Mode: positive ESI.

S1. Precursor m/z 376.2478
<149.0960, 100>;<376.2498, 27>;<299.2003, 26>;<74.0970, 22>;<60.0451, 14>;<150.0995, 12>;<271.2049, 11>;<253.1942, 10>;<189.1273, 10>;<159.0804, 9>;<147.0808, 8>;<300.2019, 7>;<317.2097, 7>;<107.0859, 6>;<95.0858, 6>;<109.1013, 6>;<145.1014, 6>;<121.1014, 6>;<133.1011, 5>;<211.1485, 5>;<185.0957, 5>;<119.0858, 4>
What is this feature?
The ion is C22H34NO4+. Class: Prenol lipids. Retention time: 217 s.

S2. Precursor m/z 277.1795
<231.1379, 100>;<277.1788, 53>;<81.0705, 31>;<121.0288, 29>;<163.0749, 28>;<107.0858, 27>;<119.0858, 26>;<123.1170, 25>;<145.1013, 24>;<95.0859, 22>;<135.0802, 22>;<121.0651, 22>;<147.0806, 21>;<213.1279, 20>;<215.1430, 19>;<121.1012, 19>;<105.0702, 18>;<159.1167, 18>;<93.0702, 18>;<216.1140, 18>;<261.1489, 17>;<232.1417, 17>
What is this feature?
Likely formula C17H24O3 ([M+H]+, ion C17H25O3+). Retention time: 218 s.
Candidates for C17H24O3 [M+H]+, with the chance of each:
  CC(=O)OC1CC2C(C)(C)CCCC2(C)c2occc21 0.15
  CCOC1c2c(C)coc2C(=O)C2CCCC(C)C21C (in silico) 0.03
  none of these 0.82

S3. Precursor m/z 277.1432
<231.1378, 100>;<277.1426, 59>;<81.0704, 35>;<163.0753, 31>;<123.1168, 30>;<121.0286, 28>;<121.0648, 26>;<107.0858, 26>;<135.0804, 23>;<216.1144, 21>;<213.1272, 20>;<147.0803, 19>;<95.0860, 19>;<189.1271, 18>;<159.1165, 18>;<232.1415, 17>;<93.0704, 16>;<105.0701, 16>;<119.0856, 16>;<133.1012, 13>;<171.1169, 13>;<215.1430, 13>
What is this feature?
Assigned ions: 231.1378 C15H19O2+, 81.0704 C6H9+. Likely formula C16H20O4 ([M+H]+, ion C16H21O4+). Retention time: 219 s.

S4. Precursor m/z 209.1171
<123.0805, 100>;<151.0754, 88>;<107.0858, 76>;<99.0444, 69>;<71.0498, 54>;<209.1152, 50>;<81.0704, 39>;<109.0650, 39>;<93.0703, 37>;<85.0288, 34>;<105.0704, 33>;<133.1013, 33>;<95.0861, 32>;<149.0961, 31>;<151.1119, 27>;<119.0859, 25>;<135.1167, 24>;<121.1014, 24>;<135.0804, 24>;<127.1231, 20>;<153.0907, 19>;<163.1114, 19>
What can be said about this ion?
The ion is C12H17O3+. Retention time: 214 s.

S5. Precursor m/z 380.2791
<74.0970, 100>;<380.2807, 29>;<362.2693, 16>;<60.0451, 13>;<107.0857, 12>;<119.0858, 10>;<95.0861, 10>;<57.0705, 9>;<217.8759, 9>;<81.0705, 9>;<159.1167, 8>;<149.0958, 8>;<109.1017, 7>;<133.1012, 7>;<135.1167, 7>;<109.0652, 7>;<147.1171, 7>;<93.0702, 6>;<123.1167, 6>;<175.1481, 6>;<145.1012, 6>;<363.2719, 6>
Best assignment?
The ion is C22H38NO4+. Retention time: 215 s.

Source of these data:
Source given for the study: environmental samples
MS platform: Q Exactive HF
Preparation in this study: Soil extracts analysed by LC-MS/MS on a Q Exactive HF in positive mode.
Setting: forest
Method: positive mode LC-MS/MS, Q Exactive HF
Material: forest soil
Dataset: Tuebingen Forest Soil Meta-Metabolome
Keywords: Soil, Meta-Metabolome
